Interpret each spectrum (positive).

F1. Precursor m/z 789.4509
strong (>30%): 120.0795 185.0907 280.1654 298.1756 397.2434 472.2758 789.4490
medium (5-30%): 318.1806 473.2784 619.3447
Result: C38H61N8O10+; most likely C38H60N8O10 as [M+H]+. No structure assigned. Likely class: Polypeptides. Confidence 0.96. tR 231 s.
Annotated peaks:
- 185.0907 C8H13N2O3+
- 789.4490 precursor

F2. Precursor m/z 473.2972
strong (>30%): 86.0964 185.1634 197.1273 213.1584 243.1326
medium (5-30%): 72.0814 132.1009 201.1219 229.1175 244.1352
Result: C22H41N4O7+; most likely C22H40N4O7 as [M+H]+. No structure assigned. Confidence 0.99. tR 199 s.
Annotated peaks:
- 86.0964 C5H12N+
- 132.1009 C6H14NO2+
- 185.1634 C10H21N2O+
- 197.1273 C10H17N2O2+
- 201.1219 C9H17N2O3+
- 213.1584 C11H21N2O2+
- 229.1175 C10H17N2O4+
- 243.1326 C11H19N2O4+

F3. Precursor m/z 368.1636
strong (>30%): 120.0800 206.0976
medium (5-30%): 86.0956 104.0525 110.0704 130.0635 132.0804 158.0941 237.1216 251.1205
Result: C17H26N3O4S+; most likely C17H25N3O4S as [M+H]+. No structure assigned. Confidence 0.99. tR 162 s.
Candidates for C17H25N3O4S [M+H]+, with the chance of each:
- 0.47 Met-Phe-Ala, CSCCC(N)C(=O)NC(Cc1ccccc1)C(=O)NC(C)C(=O)O
- 0.53 something else
Annotated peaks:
- 86.0956 C5H12N+
- 104.0525 C4H10NS+
- 110.0704 C5H8N3+
- 130.0635 C9H8N+
- 132.0804 C9H10N+
- 206.0976 C12H16NS+
- 237.1216 C12H17N2O3+
- 251.1205 C13H19N2OS+

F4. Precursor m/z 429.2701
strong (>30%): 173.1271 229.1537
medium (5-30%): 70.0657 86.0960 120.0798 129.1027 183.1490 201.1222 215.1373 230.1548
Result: C20H37N4O6+; most likely C20H36N4O6 as [M+H]+. No structure assigned. Confidence 0.98. tR 176 s.
Annotated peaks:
- 70.0657 C4H8N+
- 86.0960 C5H12N+
- 173.1271 C8H17N2O2+
- 183.1490 C10H19N2O+
- 201.1222 C9H17N2O3+
- 215.1373 C10H19N2O3+
- 229.1537 C11H21N2O3+

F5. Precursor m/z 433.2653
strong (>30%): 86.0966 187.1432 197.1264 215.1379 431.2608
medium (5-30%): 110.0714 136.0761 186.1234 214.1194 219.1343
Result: C19H37N4O7+; most likely C19H36N4O7 as [M+H]+. No structure assigned. Confidence 0.90. tR 157 s.
Annotated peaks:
- 86.0966 C5H12N+
- 110.0714 C5H8N3+
- 186.1234 C8H16N3O2+
- 187.1432 C9H19N2O2+
- 197.1264 C10H17N2O2+
- 215.1379 C10H19N2O3+
- 219.1343 C12H17N3O+•

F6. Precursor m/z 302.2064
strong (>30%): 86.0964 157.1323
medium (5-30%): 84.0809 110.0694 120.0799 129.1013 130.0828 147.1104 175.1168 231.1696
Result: C14H28N3O4+; most likely C14H27N3O4 as [M+H]+. No structure assigned. Confidence 0.90. tR 155 s.
Candidates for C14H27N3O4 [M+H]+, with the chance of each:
- 0.07 Ala-Ile-Val, CCC(C)C(NC(=O)C(C)N)C(=O)NC(C(=O)O)C(C)C
- 0.07 Ala-Val-Ile, CCC(C)C(NC(=O)C(NC(=O)C(C)N)C(C)C)C(=O)O
- 0.86 something else
Annotated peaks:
- 84.0809 C5H10N+
- 86.0964 C5H12N+
- 157.1323 C8H17N2O+
- 231.1696 C11H23N2O3+ (C3H5NO lost)

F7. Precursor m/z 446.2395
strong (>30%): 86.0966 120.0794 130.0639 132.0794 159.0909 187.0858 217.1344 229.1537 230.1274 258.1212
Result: C22H32N5O5+; most likely C22H31N5O5 as [M+H]+. No structure assigned. Likely class: Polypeptides. Confidence 0.96. tR 197 s.
Candidates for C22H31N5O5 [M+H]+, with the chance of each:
- 0.21 CC(N)C(=O)NC(Cc1c[nH]c2ccccc12)C(=O)NC(C)C(=O)NC(C(=O)O)C(C)C (in silico)
- 0.79 something else
Annotated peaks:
- 86.0966 C5H12N+
- 130.0639 C9H8N+
- 132.0794 C9H10N+
- 159.0909 C10H11N2+
- 187.0858 C11H11N2O+
- 229.1537 C11H21N2O3+
- 230.1274 C13H16N3O+
- 258.1212 C14H16N3O2+

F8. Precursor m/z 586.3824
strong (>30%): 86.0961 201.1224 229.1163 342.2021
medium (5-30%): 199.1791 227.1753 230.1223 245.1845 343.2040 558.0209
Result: C28H52N5O8+; most likely C28H51N5O8 as [M+H]+. No structure assigned. Confidence 0.97. tR 258 s.
Annotated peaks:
- 86.0961 C5H12N+
- 199.1791 C11H23N2O+
- 201.1224 C9H17N2O3+
- 229.1163 C10H17N2O4+
- 245.1845 C12H25N2O3+
- 342.2021 C18H30O6+•

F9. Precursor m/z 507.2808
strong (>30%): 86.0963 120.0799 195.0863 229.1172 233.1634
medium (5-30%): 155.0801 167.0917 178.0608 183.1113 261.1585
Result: C25H39N4O7+; most likely C25H38N4O7 as [M+H]+. No structure assigned. Likely class: Polypeptides. Confidence 0.96. tR 210 s.
Candidates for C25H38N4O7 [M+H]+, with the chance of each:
- 0.07 CC(C)CC(NC(=O)C(N)Cc1ccccc1)C(=O)NC(CCC(=O)O)C(=O)NC(C(=O)O)C(C)C (in silico)
- 0.04 CCC(C)C(NC(=O)C(N)Cc1ccccc1)C(=O)NC(CCC(=O)O)C(=O)NC(C(=O)O)C(C)C (in silico)
- 0.89 something else
Annotated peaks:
- 86.0963 C5H12N+
- 155.0801 C7H11N2O2+
- 167.0917 C7H11N4O+
- 178.0608 C8H8N3O2+
- 183.1113 C9H15N2O2+
- 195.0863 C8H11N4O2+
- 229.1172 C10H17N2O4+
- 233.1634 C14H21N2O+
- 261.1585 C15H21N2O2+

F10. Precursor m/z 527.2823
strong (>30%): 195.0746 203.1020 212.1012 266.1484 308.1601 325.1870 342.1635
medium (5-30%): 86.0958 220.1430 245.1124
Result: C23H39N6O8+; most likely C23H38N6O8 as [M+H]+. No structure assigned. Confidence 0.91. tR 150 s.
Candidates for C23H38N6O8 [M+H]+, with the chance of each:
- 0.07 CC(C)CC(NC(=O)C1CCCN1C(=O)C(N)CC(N)=O)C(=O)N1CCCC1C(=O)NC(CO)C(=O)O (in silico)
- 0.04 CCC(C)C(NC(=O)C1CCCN1C(=O)C(N)CC(N)=O)C(=O)N1CCCC1C(=O)NC(CO)C(=O)O (in silico)
- 0.89 something else
Annotated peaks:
- 86.0958 C5H12N+
- 195.0746 C9H11N2O3+
- 212.1012 C9H14N3O3+
- 220.1430 C12H18N3O+
- 266.1484 C13H20N3O3+
- 308.1601 C17H24O5+•
- 325.1870 C17H27NO5+•
- 342.1635 C15H24N3O6+

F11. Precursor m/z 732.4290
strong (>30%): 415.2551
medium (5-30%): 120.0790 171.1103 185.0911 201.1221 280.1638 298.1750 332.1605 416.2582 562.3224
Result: C36H58N7O9+; most likely C36H57N7O9 as [M+H]+. No structure assigned. Confidence 0.92. tR 240 s.
Annotated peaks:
- 185.0911 C8H13N2O3+
- 201.1221 C9H17N2O3+
- 280.1638 C14H22N3O3+
- 332.1605 C18H18N7+

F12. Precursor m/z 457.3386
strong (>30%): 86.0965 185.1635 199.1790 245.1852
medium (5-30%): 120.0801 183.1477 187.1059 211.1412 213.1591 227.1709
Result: C23H45N4O5+; most likely C23H44N4O5 as [M+H]+. No structure assigned. Confidence 0.95. tR 231 s.
Annotated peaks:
- 86.0965 C5H12N+
- 183.1477 C10H19N2O+
- 185.1635 C10H21N2O+
- 187.1059 C8H15N2O3+
- 199.1790 C11H23N2O+
- 213.1591 C11H21N2O2+
- 245.1852 C12H25N2O3+

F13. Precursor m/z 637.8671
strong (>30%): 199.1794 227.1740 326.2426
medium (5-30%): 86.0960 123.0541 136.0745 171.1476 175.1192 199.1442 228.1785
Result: Unassigned. tR 237 s.

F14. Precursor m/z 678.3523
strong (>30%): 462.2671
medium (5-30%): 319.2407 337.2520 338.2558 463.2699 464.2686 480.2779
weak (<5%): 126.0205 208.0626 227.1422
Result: C32H56NO12S+; most likely C32H55NO12S as [M+H]+. No structure assigned. Likely class: Steroids and steroid derivatives. Confidence 0.95. tR 250 s.
Candidates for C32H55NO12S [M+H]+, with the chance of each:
- 0.43 CC(CCC(=O)NCCS(=O)(=O)O)C1CCC2C3C(O)CC4CC(OC5OC(CO)C(O)C(O)C5O)CCC4(C)C3CC(O)C12C
- 0.57 something else
Annotated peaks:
- 126.0205 C2H8NO3S+
- 208.0626 C7H14NO4S+
- 227.1422 C16H19O+
- 319.2407 C24H31+
- 337.2520 C24H33O+
- 462.2671 C22H40NO9+
- 480.2779 C22H42NO10+

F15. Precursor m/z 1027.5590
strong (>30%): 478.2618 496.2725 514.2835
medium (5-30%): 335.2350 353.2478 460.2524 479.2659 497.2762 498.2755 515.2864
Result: Composition C52H87N2O14S2+; not identified further. Likely class: Steroids and steroid derivatives. Confidence 0.99. tR 247 s.
Annotated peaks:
- 353.2478 C21H37O2S+

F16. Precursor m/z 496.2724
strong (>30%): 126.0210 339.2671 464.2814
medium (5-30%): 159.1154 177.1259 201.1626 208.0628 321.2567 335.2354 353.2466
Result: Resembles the [M+H]+ spectrum of Taurochenodeoxycholic acid (CC(CCC(=O)NCCS(=O)(=O)O)C1CCC2C3C(O)CC4CC(O)CCC4(C)C3CCC12C, m/z 500.3040); the precursor differs by -H4. That gives C26H41NO6S ([M+H]+). The formula is firmer than the structure. tR 251 s.
Annotated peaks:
- 126.0210 C2H8NO3S+
- 159.1154 C12H15+
- 177.1259 C12H17O+
- 201.1626 C15H21+
- 208.0628 C7H14NO4S+
- 321.2567 C24H33+
- 335.2354 C24H31O+
- 339.2671 C24H35O+

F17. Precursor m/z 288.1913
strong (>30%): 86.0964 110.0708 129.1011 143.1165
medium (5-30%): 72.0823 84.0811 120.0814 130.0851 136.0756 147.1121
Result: C13H26N3O4+; most likely C13H25N3O4 as [M+H]+. No structure assigned. Confidence 0.97. tR 149 s.
Candidates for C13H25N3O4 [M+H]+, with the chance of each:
- 0.08 Gly-Ile-Val, CCC(C)C(NC(=O)CN)C(=O)NC(C(=O)O)C(C)C
- 0.05 Gly-Leu-Val, CC(C)CC(NC(=O)CN)C(=O)NC(C(=O)O)C(C)C
- 0.04 Leu-Gly-Val, CC(C)CC(N)C(=O)NCC(=O)NC(C(=O)O)C(C)C
- 0.83 something else
Annotated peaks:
- 84.0811 C5H10N+
- 86.0964 C5H12N+
- 110.0708 C5H8N3+
- 130.0851 C6H12NO2+
- 136.0756 C8H10NO+
- 143.1165 C7H15N2O+
- 147.1121 C6H15N2O2+

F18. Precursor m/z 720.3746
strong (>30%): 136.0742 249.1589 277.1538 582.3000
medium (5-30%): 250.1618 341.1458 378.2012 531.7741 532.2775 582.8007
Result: Level 4: C40H46FN9O3 | [M+H]+. tR 227 s.
Annotated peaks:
- 277.1538 C15H21N2O3+
- 582.3000 C38H37FN5+

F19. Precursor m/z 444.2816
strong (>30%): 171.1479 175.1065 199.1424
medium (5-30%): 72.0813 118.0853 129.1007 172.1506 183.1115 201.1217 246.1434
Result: C20H38N5O6+; most likely C20H37N5O6 as [M+H]+. No structure assigned. Likely class: Polypeptides. Confidence 0.94. tR 153 s.
Candidates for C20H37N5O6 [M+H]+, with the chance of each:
- 0.21 CC(NC(=O)C(NC(=O)C(N)C(C)C)C(C)C)C(=O)NCC(=O)NC(C(=O)O)C(C)C (in silico)
- 0.79 something else
Annotated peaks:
- 118.0853 C5H12NO2+
- 171.1479 C9H19N2O+
- 175.1065 C7H15N2O3+
- 183.1115 C9H15N2O2+
- 199.1424 C10H19N2O2+
- 201.1217 C9H17N2O3+
- 246.1434 C10H20N3O4+

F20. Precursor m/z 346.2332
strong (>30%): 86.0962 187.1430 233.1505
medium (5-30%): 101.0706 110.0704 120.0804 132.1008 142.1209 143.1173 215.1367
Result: C16H32N3O5+; most likely C16H31N3O5 as [M+H]+. No structure assigned. Confidence 0.91. tR 185 s.
Annotated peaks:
- 86.0962 C5H12N+
- 101.0706 C4H9N2O+
- 110.0704 C5H8N3+
- 132.1008 C6H14NO2+
- 142.1209 C8H16NO+
- 143.1173 C7H15N2O+
- 187.1430 C9H19N2O2+
- 215.1367 C10H19N2O3+
- 233.1505 C13H19N3O+•

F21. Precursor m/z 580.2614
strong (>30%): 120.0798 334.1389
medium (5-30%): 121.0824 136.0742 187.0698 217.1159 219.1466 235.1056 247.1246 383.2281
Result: C26H38N5O10+; most likely C26H37N5O10 as [M+H]+. No structure assigned. Likely class: Polypeptides. Confidence 0.95. tR 168 s.
Candidates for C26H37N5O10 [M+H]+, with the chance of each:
- 0.16 CC(N)C(=O)NC(CC(=O)O)C(=O)NC(Cc1ccccc1)C(=O)NC(C(=O)NC(CCC(=O)O)C(=O)O)C(C)C (in silico)
- 0.84 something else
Annotated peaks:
- 136.0742 C8H10NO+
- 187.0698 C7H11N2O4+
- 219.1466 C11H17N5+•
- 235.1056 C12H15N2O3+

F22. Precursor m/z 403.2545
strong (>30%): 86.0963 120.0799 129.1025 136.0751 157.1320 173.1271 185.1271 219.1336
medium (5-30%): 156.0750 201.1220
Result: C18H35N4O6+; most likely C18H34N4O6 as [M+H]+. No structure assigned. Likely class: Polypeptides. Confidence 0.96. tR 172 s.
Candidates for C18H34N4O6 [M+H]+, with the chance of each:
- 0.08 CC(C)CC(NC(=O)C(C)N)C(=O)NC(C(=O)NC(C(=O)O)C(C)C)C(C)O (in silico)
- 0.04 CCC(C)C(NC(=O)C(C)N)C(=O)NC(C(=O)NC(C(=O)O)C(C)C)C(C)O (in silico)
- 0.88 something else
Annotated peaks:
- 86.0963 C5H12N+
- 136.0751 C8H10NO+
- 156.0750 C6H10N3O2+
- 157.1320 C8H17N2O+
- 173.1271 C8H17N2O2+
- 185.1271 C9H17N2O2+
- 201.1220 C9H17N2O3+
- 219.1336 C9H19N2O4+

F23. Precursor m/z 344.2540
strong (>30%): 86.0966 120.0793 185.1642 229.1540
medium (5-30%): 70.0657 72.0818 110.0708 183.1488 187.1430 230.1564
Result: C17H34N3O4+; most likely C17H33N3O4 as [M+H]+. No structure assigned. Confidence 0.96. tR 188 s.
Annotated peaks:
- 86.0966 C5H12N+
- 110.0708 C5H8N3+
- 183.1488 C10H19N2O+
- 185.1642 C10H21N2O+
- 187.1430 C9H19N2O2+
- 229.1540 C11H21N2O3+

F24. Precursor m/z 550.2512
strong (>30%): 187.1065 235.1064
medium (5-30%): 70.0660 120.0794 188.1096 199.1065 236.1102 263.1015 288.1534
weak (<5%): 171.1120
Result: C25H36N5O9+; most likely C25H35N5O9 as [M+H]+. No structure assigned. Likely class: Polypeptides. Confidence 0.98. tR 160 s.
Candidates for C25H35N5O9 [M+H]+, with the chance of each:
- 0.21 CC(NC(=O)C1CCCN1C(=O)C(NC(=O)C(Cc1ccccc1)NC(=O)C(N)CC(=O)O)C(C)O)C(=O)O (in silico)
- 0.79 something else
Annotated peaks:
- 171.1120 C8H15N2O2+
- 187.1065 C8H15N2O3+
- 199.1065 C9H15N2O3+
- 235.1064 C12H15N2O3+
- 263.1015 C13H15N2O4+
- 288.1534 C12H22N3O5+

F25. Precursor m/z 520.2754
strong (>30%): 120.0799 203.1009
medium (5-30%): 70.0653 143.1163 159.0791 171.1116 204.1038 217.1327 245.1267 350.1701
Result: C25H38N5O7+; most likely C25H37N5O7 as [M+H]+. No structure assigned. Likely class: Polypeptides. Confidence 0.98. tR 181 s.
Annotated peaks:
- 70.0653 C4H8N+
- 143.1163 C7H15N2O+
- 159.0791 C11H11O+
- 171.1116 C8H15N2O2+
- 203.1009 C8H15N2O4+
- 217.1327 C13H17N2O+
- 245.1267 C14H17N2O2+

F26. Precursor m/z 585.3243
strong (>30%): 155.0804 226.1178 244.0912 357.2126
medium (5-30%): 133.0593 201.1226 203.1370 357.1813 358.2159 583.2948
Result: C26H45N6O9+; most likely C26H44N6O9 as [M+H]+. No structure assigned. Likely class: Polypeptides. Confidence 0.94. tR 201 s.
Annotated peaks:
- 133.0593 C4H9N2O3+
- 155.0804 C7H11N2O2+
- 201.1226 C9H17N2O3+
- 203.1370 C9H19N2O3+
- 226.1178 C10H16N3O3+
- 244.0912 C9H14N3O5+

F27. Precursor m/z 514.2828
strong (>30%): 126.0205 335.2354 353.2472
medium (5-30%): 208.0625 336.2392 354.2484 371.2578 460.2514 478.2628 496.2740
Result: Composition C26H44NO7S+; not identified further. Likely class: Steroids and steroid derivatives. Confidence 1.00. tR 251 s.
Annotated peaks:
- 126.0205 C2H8NO3S+
- 208.0625 C7H14NO4S+
- 335.2354 C24H31O+
- 353.2472 C21H37O2S+
- 371.2578 C21H39O3S+

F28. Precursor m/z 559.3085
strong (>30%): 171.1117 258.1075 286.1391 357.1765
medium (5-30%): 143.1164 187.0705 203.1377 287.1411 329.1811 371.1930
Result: C24H43N6O9+; most likely C24H42N6O9 as [M+H]+. No structure assigned. Likely class: Carboxylic acids and derivatives. Confidence 0.96. tR 156 s.
Annotated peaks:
- 143.1164 C7H15N2O+
- 171.1117 C8H15N2O2+
- 203.1377 C9H19N2O3+
- 258.1075 C10H16N3O5+
- 357.1765 C17H27NO7+•
- 371.1930 C21H27N2O4+

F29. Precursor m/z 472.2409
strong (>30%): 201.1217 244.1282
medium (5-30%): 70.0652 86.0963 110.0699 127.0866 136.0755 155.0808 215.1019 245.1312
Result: C20H34N5O8+; most likely C20H33N5O8 as [M+H]+. No structure assigned. Likely class: Polypeptides. Confidence 0.92. tR 152 s.
Annotated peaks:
- 70.0652 C4H8N+
- 86.0963 C5H12N+
- 110.0699 C5H8N3+
- 127.0866 C6H11N2O+
- 136.0755 C8H10NO+
- 155.0808 C7H11N2O2+
- 201.1217 C9H17N2O3+
- 215.1019 C9H15N2O4+
- 244.1282 C10H18N3O4+

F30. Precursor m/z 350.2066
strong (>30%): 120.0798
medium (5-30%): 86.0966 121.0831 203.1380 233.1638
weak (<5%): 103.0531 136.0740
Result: C18H28N3O4+; most likely C18H27N3O4 as [M+H]+. No structure assigned. Confidence 0.99. tR 170 s.
Candidates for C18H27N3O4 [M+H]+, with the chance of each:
- 0.14 Phe-Leu-Ala, CC(C)CC(NC(=O)C(N)Cc1ccccc1)C(=O)NC(C)C(=O)O
- 0.07 Phe-Ala-Ile, CCC(C)C(NC(=O)C(C)NC(=O)C(N)Cc1ccccc1)C(=O)O
- 0.06 Phe-Ile-Ala, CCC(C)C(NC(=O)C(N)Cc1ccccc1)C(=O)NC(C)C(=O)O
- 0.73 something else
Annotated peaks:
- 86.0966 C5H12N+
- 203.1380 C9H19N2O3+
- 233.1638 C14H21N2O+

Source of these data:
Sample origin: Mus musculus
Acquired on: impact
Study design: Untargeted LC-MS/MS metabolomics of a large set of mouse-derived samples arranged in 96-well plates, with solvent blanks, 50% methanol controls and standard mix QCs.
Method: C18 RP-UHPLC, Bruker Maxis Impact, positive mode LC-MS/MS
